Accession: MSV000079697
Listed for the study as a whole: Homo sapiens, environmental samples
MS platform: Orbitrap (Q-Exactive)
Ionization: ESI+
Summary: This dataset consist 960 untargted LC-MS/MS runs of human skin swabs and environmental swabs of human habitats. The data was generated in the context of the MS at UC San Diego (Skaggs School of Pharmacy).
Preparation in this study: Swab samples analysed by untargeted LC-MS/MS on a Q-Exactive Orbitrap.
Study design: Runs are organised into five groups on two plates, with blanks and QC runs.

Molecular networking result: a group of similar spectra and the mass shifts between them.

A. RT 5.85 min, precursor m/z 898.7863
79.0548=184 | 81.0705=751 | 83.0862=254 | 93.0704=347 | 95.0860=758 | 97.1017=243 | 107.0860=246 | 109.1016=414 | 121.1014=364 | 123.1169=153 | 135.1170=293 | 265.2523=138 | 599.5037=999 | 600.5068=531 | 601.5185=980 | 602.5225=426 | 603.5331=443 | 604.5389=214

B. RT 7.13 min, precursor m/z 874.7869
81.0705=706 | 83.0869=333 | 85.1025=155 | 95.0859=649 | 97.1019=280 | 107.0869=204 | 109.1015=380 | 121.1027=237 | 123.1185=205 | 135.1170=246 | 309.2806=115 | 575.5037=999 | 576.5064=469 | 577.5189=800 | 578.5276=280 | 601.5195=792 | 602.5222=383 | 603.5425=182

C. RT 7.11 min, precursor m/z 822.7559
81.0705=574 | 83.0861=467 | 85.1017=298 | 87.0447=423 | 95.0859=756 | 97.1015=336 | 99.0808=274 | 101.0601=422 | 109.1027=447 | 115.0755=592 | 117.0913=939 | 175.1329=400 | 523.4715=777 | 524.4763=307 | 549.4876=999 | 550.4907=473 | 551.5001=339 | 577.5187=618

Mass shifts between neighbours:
B to A: +23.9995, +C2
C to B: +52.0309, +C4H4

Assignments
A: Level 3: TG 54:5 | C57H100O6 | [M+NH4]+.
B: triacylglycerol; TG 52:3; C55H100O6; [M+NH4]+.
C: Level 3: TG 48:1 | C51H96O6 | [M+NH4]+.
